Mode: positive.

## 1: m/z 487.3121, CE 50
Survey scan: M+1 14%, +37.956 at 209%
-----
mz 69.0696 abund 5 C5H9+
mz 84.0444 abund 7 C4H6NO+
mz 86.0963 abund 100 C5H12N+
mz 102.0551 abund 5 C4H8NO2+
mz 215.1384 abund 10 C10H19N2O3+
mz 243.1339 abund 10 C11H19N2O4+
-----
Likely formula C23H42N4O7 ([M+H]+, ion C23H43N4O7+). Confidence 0.98. Retention 3.2 min.
Candidates for C23H42N4O7 [M+H]+, with the chance of each: CCC(C)C(N)C(=O)NC(CCC(=O)O)C(=O)NC(C(=O)NC(CC(C)C)C(=O)O)C(C)CC (in silico), p=0.06; CCC(C)C(N)C(=O)NC(CCC(=O)O)C(=O)NC(C(=O)NC(C(=O)O)C(C)CC)C(C)CC (in silico), p=0.05; other, p=0.89

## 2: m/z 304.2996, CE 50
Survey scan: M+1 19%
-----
mz 58.0650 abund 35 C3H8N+
mz 91.0541 abund 100 C7H7+
mz 212.2376 abund 20 C14H30N+ (C7H8 lost)
mz 245.1285 abund 7
mz 304.2997 abund 26 precursor
-----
Ion formula C21H38N+; adduct and structure open. Class: Benzene and substituted derivatives. Confidence 1.00. Retention 3.2 min.

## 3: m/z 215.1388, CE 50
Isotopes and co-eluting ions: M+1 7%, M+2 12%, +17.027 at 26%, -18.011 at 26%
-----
mz 56.0494 abund 12
mz 70.0650 abund 100 C4H8N+
mz 72.0807 abund 14 C4H10N+
mz 74.0599 abund 17 C3H8NO+
mz 84.0443 abund 8 C4H6NO+
mz 86.0962 abund 11 C5H12N+
mz 116.0702 abund 10 C5H10NO2+ (C5H9NO lost)
mz 141.1023 abund 5
mz 169.1340 abund 6 C9H17N2O+ (CH2O2 lost)
mz 215.1387 abund 8 precursor
-----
C10H18N2O3, [M+H]+: H-Pro-Val-OH or an isomer (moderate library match). CC(C)C(NC(=O)C1CCCN1)C(=O)O. (Carboxylic acids and derivatives). Retention 3.1 min.

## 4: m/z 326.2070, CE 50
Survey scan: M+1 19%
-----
mz 70.0650 abund 100 C4H8N+
mz 86.0965 abund 4 C5H12N+
mz 183.1489 abund 6 C10H19N2O+
mz 229.1547 abund 14 C11H21N2O3+ (C5H7NO lost)
-----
Likely formula C16H27N3O4 ([M+H]+, ion C16H28N3O4+). Confidence 0.99. Retention 3.2 min.
Candidates for C16H27N3O4 [M+H]+, with the chance of each: Pro-Ile-Pro, CCC(C)C(NC(=O)C1CCCN1)C(=O)N1CCCC1C(=O)O, p=0.16; Ile-Pro-Pro, CCC(C)C(N)C(=O)N1CCCC1C(=O)N1CCCC1C(=O)O, p=0.08; Pro-Leu-Pro, CC(C)CC(NC(=O)C1CCCN1)C(=O)N1CCCC1C(=O)O, p=0.07; other, p=0.69

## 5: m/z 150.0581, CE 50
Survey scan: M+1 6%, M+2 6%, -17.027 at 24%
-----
mz 56.0494 abund 100 C3H6N+ (C2H6O2S lost)
mz 61.0105 abund 79 C2H5S+ (C3H7NO2 lost)
mz 74.0235 abund 8
mz 102.0553 abund 12 C4H8NO2+ (CH4S lost)
mz 104.0529 abund 42 C4H10NS+ (CH2O2 lost)
mz 133.0316 abund 15 C5H9O2S+ (NH3 lost)
-----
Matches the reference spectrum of Methionine. Formula C5H11NO2S, ion [M+H]+, structure C(CC(N)C(=O)O)SC. Class: Carboxylic acids and derivatives. Retention 3.2 min.

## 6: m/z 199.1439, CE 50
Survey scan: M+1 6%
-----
mz 55.0541 abund 11 C4H7+
mz 69.0697 abund 8 C5H9+
mz 70.0651 abund 9 C4H8N+
mz 72.0807 abund 100 C4H10N+
mz 86.0963 abund 39 C5H12N+
-----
Ion formula C10H19N2O2+; adduct and structure open. Confidence 1.00. Retention 3.2 min.

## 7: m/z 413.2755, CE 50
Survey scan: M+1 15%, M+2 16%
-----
mz 62.8972 abund 5
mz 70.0650 abund 42 C4H8N+
mz 72.0807 abund 100 C4H10N+
mz 98.0966 abund 10 C6H12N+
mz 112.1119 abund 9 C7H14N+
mz 116.0708 abund 26 C5H10NO2+
mz 171.1488 abund 26 C9H19N2O+
mz 199.1446 abund 19 C10H19N2O2+
mz 215.1388 abund 5 C10H19N2O3+
mz 276.9807 abund 6
mz 387.0537 abund 5
-----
Likely formula C20H36N4O5 ([M+H]+, ion C20H37N4O5+). Confidence 0.98. Retention 3.2 min.
Candidates for C20H36N4O5 [M+H]+, with the chance of each: CC(C)C(N)C(=O)NC(C(=O)NC(C(=O)N1CCCC1C(=O)O)C(C)C)C(C)C (in silico), p=0.21; other, p=0.79

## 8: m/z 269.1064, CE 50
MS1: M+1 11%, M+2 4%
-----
mz 56.0494 abund 13 C3H6N+
mz 61.0106 abund 8 C2H5S+
mz 81.0447 abund 13 C4H5N2+
mz 82.0524 abund 15
mz 83.0602 abund 8 C4H7N2+
mz 93.0446 abund 6 C5H5N2+
mz 95.0602 abund 20 C5H7N2+
mz 104.0527 abund 9 C4H10NS+
mz 110.0712 abund 100 C5H8N3+
mz 120.0555 abund 11 C6H6N3+
mz 121.0397 abund 4 C6H5N2O+
mz 148.0868 abund 31 C8H10N3+
mz 165.0771 abund 13 C7H9N4O+
mz 166.0613 abund 11 C7H8N3O2+
mz 176.0814 abund 7 C9H10N3O+ (C2H7NOS lost)
mz 193.0734 abund 4
mz 193.1083 abund 21 C9H13N4O+ (C2H4OS lost)
mz 196.0904 abund 11 C9H14N3S+ (C2H3NO2 lost)
mz 221.1031 abund 34 C10H13N4O2+ (CH4S lost)
mz 241.1114 abund 9 C10H17N4OS+ (CO lost)
mz 252.0813 abund 6
mz 269.1066 abund 39 precursor
-----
Likely formula C11H16N4O2S ([M+H]+, ion C11H17N4O2S+). Class: Carboxylic acids and derivatives. Confidence 0.97. Retention 3.2 min.
Candidates for C11H16N4O2S [M+H]+, with the chance of each: CSCCC1NC(=O)C(Cc2cnc[nH]2)NC1=O (in silico), p=0.17; other, p=0.83

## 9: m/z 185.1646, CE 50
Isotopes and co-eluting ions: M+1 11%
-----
mz 44.0494 abund 11 C2H6N+
mz 55.0541 abund 16 C4H7+
mz 69.0699 abund 7 C5H9+
mz 70.0652 abund 6 C4H8N+
mz 72.0807 abund 81 C4H10N+
mz 84.0444 abund 7 C4H6NO+
mz 86.0963 abund 100 C5H12N+ (C5H9NO lost)
mz 111.0551 abund 14
mz 139.1228 abund 35 C8H15N2+ (C2H6O lost)
-----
Ion formula C10H21N2O+; adduct and structure open. Class: Carboxylic acids and derivatives. Confidence 1.00. Retention 3.2 min.

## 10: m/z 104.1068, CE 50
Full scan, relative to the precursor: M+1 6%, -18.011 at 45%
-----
mz 45.0334 abund 8 C2H5O+ (C3H9N lost)
mz 56.0494 abund 2
mz 58.0650 abund 2 C3H8N+ dimethyliminium
mz 59.0728 abund 1
mz 60.0807 abund 24 C3H10N+ protonated trimethylamine
mz 61.0105 abund 3
mz 104.1068 abund 100 precursor
-----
Choline, C5H14NO, [M]+, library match (level 2). SMILES C[N+](C)(C)CCO. Compound class: Organic nitrogen compounds > Organonitrogen compounds. Retention 3.1 min.

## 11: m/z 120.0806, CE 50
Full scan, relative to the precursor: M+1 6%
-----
mz 56.0492 abund 4 C3H6N+ (C5H4 lost)
mz 74.0599 abund 5
mz 77.0384 abund 3 C6H5+ (C2H5N lost)
mz 91.0540 abund 7 C7H7+ (CH3N lost)
mz 93.0698 abund 11 C7H9+ (HCN lost)
mz 103.0541 abund 56 C8H7+ (NH3 lost)
mz 120.0806 abund 100 precursor
-----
Ion formula C8H10N+; adduct and structure open. Confidence 1.00. Retention 3.1 min.

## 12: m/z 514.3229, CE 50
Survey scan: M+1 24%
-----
mz 70.0650 abund 100 C4H8N+
mz 72.0807 abund 66 C4H10N+
mz 74.0600 abund 13 C3H8NO+
mz 169.1348 abund 18
mz 171.1125 abund 22 C8H15N2O2+
mz 197.1293 abund 13
mz 199.1077 abund 17 C9H15N2O3+
mz 223.8574 abund 6
mz 271.1825 abund 7
mz 298.1777 abund 7
mz 324.9142 abund 8
-----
Likely formula C24H43N5O7 ([M+H]+, ion C24H44N5O7+). Class: Polypeptides. Confidence 0.98. Retention 3.2 min.
Candidates for C24H43N5O7 [M+H]+, with the chance of each: CC(C)C(NC(=O)C(NC(=O)C(NC(=O)C1CCCN1C(=O)C(N)C(C)O)C(C)C)C(C)C)C(=O)O (in silico), p=0.22; other, p=0.78

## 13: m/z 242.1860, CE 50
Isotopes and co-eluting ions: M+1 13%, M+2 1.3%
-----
mz 67.0538 abund 5 C5H7+
mz 69.0697 abund 15 C5H9+
mz 73.0392 abund 5 C2H5N2O+
mz 84.0806 abund 63 C5H10N+
mz 85.0395 abund 33 C3H5N2O+
mz 86.0963 abund 46 C5H12N+
mz 96.0806 abund 10 C6H10N+
mz 112.0755 abund 24 C6H10NO+
mz 113.0343 abund 11 C4H5N2O2+
mz 113.1071 abund 31 C6H13N2+
mz 129.1019 abund 5 C6H13N2O+
mz 141.1021 abund 47 C7H13N2O+
mz 152.1433 abund 14 C10H18N+ (C2H6N2O2 lost)
mz 169.0976 abund 5 C8H13N2O2+ (C4H11N lost)
mz 197.1646 abund 31 C11H21N2O+ (CH3NO lost)
mz 225.1596 abund 100 C12H21N2O2+ (NH3 lost)
mz 242.1862 abund 18 precursor
-----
Likely formula C12H23N3O2 ([M+H]+, ion C12H24N3O2+). Confidence 0.74. Retention 3.2 min.
Candidates for C12H23N3O2 [M+H]+, with the chance of each: 3-(4-aminobutyl)-6-(2-methylpropyl)piperazine-2,5-dione, CC(C)CC1NC(=O)C(CCCCN)NC1=O, p=0.34; 3-(4-aminobutyl)-6-[(2S)-butan-2-yl]piperazine-2,5-dione, CCC(C)C1NC(=O)C(CCCCN)NC1=O (in silico), p=0.12; other, p=0.54

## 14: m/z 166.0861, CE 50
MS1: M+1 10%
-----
mz 103.0542 abund 15 C8H7+ (CH5NO2 lost)
mz 110.0711 abund 8
mz 120.0806 abund 100 C8H10N+ (CH2O2 lost)
-----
Ion formula C9H12NO2+; adduct and structure open. Class: Carboxylic acids and derivatives. Possibly formed in the source. Confidence 1.00. Retention 3.1 min.

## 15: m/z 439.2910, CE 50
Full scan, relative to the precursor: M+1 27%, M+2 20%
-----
mz 70.0650 abund 100 C4H8N+
mz 86.0963 abund 18 C5H12N+
mz 98.0602 abund 8 C5H8NO+
mz 183.1496 abund 7 C10H19N2O+
mz 211.1445 abund 4 C11H19N2O2+
mz 229.1541 abund 17 C11H21N2O3+
mz 326.2086 abund 13 C18H30O5+•
-----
Likely formula C22H38N4O5 ([M+H]+, ion C22H39N4O5+). Class: Polypeptides. Confidence 1.00. Retention 3.2 min.
Candidates for C22H38N4O5 [M+H]+, with the chance of each: CC(C)CC(N)C(=O)N1CCCC1C(=O)N1CCCC1C(=O)NC(CC(C)C)C(=O)O, p=0.04; CCC(C)C(NC(=O)C1CCCN1C(=O)C1CCCN1C(=O)C(N)CC(C)C)C(=O)O (in silico), p=0.04; CCC(C)C(N)C(=O)N1CCCC1C(=O)N1CCCC1C(=O)NC(C(=O)O)C(C)CC (in silico), p=0.03; CCC(C)C(N)C(=O)N1CCCC1C(=O)N1CCCC1C(=O)NC(CC(C)C)C(=O)O (in silico), p=0.03; other, p=0.86

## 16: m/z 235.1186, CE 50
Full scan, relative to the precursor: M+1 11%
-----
mz 70.0650 abund 36 C4H8N+
mz 82.0524 abund 19
mz 83.0603 abund 6 C4H7N2+
mz 110.0711 abund 100 C5H8N3+
mz 162.1023 abund 12 C9H12N3+ (C2H3NO2 lost)
mz 166.0610 abund 6 C7H8N3O2+ (C4H7N lost)
mz 207.1237 abund 7 C10H15N4O+ (CO lost)
mz 217.1081 abund 4 C11H13N4O+ (H2O lost)
mz 235.1188 abund 84 precursor
-----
Neutral formula C11H14N4O2 ([M+H]+); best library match Cyclo(his-pro), SMILES C1(=O)C(Cc2cnc[nH]2)NC(=O)C2CCCN12. (Organic acids and derivatives > Carboxylic acids and derivatives). Retention 3.2 min.

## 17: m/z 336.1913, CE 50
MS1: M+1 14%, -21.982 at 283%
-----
mz 72.0807 abund 48 C4H10N+
mz 120.0806 abund 100 C8H10N+
mz 219.1499 abund 8 C13H19N2O+
-----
Likely formula C17H25N3O4 ([M+H]+, ion C17H26N3O4+). Confidence 0.99. Retention 3.1 min.
Candidates for C17H25N3O4 [M+H]+, with the chance of each: Phe-Val-Ala, CC(NC(=O)C(NC(=O)C(N)Cc1ccccc1)C(C)C)C(=O)O, p=0.12; Val-Phe-Ala, CC(NC(=O)C(Cc1ccccc1)NC(=O)C(N)C(C)C)C(=O)O, p=0.08; other, p=0.80

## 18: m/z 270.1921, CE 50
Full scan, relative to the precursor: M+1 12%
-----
mz 60.0555 abund 4
mz 70.0650 abund 10 C4H8N+
mz 85.0395 abund 7 C3H5N2O+
mz 86.0963 abund 15 C5H12N+
mz 98.0599 abund 42 C5H8NO+
mz 110.0600 abund 6 C6H8NO+
mz 110.0712 abund 19 C5H8N3+
mz 111.0750 abund 12
mz 113.1074 abund 9 C6H13N2+
mz 138.1277 abund 10 C9H16N+
mz 141.1021 abund 11 C7H13N2O+
mz 149.0901 abund 5
mz 166.1223 abund 8 C10H16NO+
mz 183.1490 abund 50 C10H19N2O+ (C2H5N3O lost)
mz 194.1126 abund 5
mz 211.1440 abund 100 C11H19N2O2+ (CH5N3 lost)
mz 222.1067 abund 10
mz 253.1656 abund 11 C12H21N4O2+ (NH3 lost)
mz 270.1923 abund 38 precursor
-----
Likely formula C12H23N5O2 ([M+H]+, ion C12H24N5O2+). Class: Carboxylic acids and derivatives. Confidence 0.97. Retention 3.1 min.
Candidates for C12H23N5O2 [M+H]+, with the chance of each: cyclo(L-Leu-Arg), CC(C)CC1NC(=O)C(CCCNC(=N)N)NC1=O, p=0.44; CCC(C)C1NC(=O)C(CCCNC(=N)N)NC1=O (in silico), p=0.07; other, p=0.49

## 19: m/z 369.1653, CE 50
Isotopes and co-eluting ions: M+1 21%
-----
mz 69.0332 abund 12 C4H5O+
mz 70.0651 abund 100 C4H8N+
mz 84.0807 abund 23 C5H10N+
mz 86.0966 abund 9 C5H12N+
mz 97.0281 abund 53 C5H5O2+
mz 110.0715 abund 13
mz 113.0231 abund 15 C5H5O3+
mz 120.0806 abund 14 C8H10N+
mz 165.0788 abund 12 C9H11NO2+•
mz 166.0865 abund 83 C9H12NO2+
mz 210.0759 abund 78 C10H12NO4+
-----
Likely formula C17H24N2O7 ([M+H]+, ion C17H25N2O7+). Class: Carboxylic acids and derivatives. Confidence 0.93. Retention 3.2 min.

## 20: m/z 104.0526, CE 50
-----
mz 45.0334 abund 31
mz 56.0494 abund 9 C3H6N+ (CH4S lost)
mz 58.0649 abund 9 C3H8N+ (CH2S lost)
mz 60.0807 abund 100 C3H10N+ (CS lost)
mz 61.0105 abund 14 C2H5S+ (C2H5N lost)
-----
Ion formula C4H10NS+; adduct and structure open. Possibly formed in the source. Confidence 1.00. Retention 3.1 min.

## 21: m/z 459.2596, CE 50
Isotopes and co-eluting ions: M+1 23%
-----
mz 70.0650 abund 100 C4H8N+
mz 72.0807 abund 13 C4H10N+
mz 98.0599 abund 8 C5H8NO+
mz 169.1334 abund 8 C9H17N2O+
mz 263.1387 abund 17 C14H19N2O3+
mz 360.1910 abund 8 C19H26N3O4+ (C5H9NO lost)
-----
Likely formula C24H34N4O5 ([M+H]+, ion C24H35N4O5+). Class: Polypeptides. Confidence 1.00. Retention 3.2 min.
Candidates for C24H34N4O5 [M+H]+, with the chance of each: CC(C)C(N)C(=O)N1CCCC1C(=O)N1CCCC1C(=O)NC(Cc1ccccc1)C(=O)O (in silico), p=0.22; other, p=0.78

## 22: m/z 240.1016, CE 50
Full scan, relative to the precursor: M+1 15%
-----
mz 103.1155 abund 3
mz 157.0648 abund 6 C11H9O+ (C4H5NO lost)
mz 196.1119 abund 6 C14H14N+ (CO2 lost)
mz 212.0711 abund 4 C13H10NO2+ (C2H4 lost)
mz 212.1067 abund 5 C14H14NO+ (CO lost)
mz 240.1018 abund 100 precursor
-----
Ion formula C15H14NO2+; adduct and structure open. Confidence 0.95. Retention 3.1 min.
Candidates, with the chance of each: CCn1c2c(c3cc(C(=O)O)ccc31)CCCC2=O as [M+H-H2O]+, p=0.15; O=C(O)c1c2c(nc3ccccc13)C1CCC2C1 as [M+H]+, p=0.08; 4-(2,3-dihydro-1H-inden-5-yl)pyridine-3-carboxylic acid, O=C(O)c1cnccc1-c1ccc2c(c1)CCC2 as [M+H]+, p=0.07; other, p=0.70

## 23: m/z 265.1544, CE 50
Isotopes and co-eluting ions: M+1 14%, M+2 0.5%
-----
mz 56.0494 abund 5 C3H6N+
mz 72.0807 abund 19 C4H10N+
mz 103.0541 abund 8 C8H7+
mz 120.0806 abund 100 C8H10N+
-----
Tentative: Phenylalanylvaline (C14H20N2O3, [M+H]+), CC(C)C(NC(=O)C(N)Cc1ccccc1)C(=O)O, or a close isomer. Ambiguous: Valylphenylalanine (CC(C)C(N)C(O)=NC(Cc1ccccc1)C(=O)O) fits too. Compound class: Organic acids and derivatives / Carboxylic acids and derivatives. Retention 3.2 min.

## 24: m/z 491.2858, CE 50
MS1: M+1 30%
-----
mz 70.0650 abund 100 C4H8N+
mz 72.0808 abund 7 C4H10N+
mz 136.0755 abund 20 C8H10NO+
mz 229.1547 abund 22 C11H21N2O3+
-----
Ion formula C25H39N4O6+; adduct and structure open. Confidence 1.00. Retention 3.2 min.

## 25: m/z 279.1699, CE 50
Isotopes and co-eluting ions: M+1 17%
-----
mz 70.0650 abund 11
mz 86.0963 abund 68 C5H12N+
mz 103.0543 abund 8 C8H7+
mz 120.0807 abund 100 C8H10N+
-----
C15H22N2O3, seen as [M+H]+. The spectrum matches H-Leu-Phe-OH, CC(C)CC(N)C(=O)NC(Cc1ccccc1)C(=O)O (MSI level 2). No standard was run, so an isomer is possible. Class: Organic acids and derivatives / Carboxylic acids and derivatives. Retention 3.1 min.

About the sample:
Sample origin: Escherichia coli
Instrument: Thermo Orbitrap Exploris 240
Dose: 4x MIC
Time: 0 h
Material: culture supernatant
Strain: clinical isolate
Title: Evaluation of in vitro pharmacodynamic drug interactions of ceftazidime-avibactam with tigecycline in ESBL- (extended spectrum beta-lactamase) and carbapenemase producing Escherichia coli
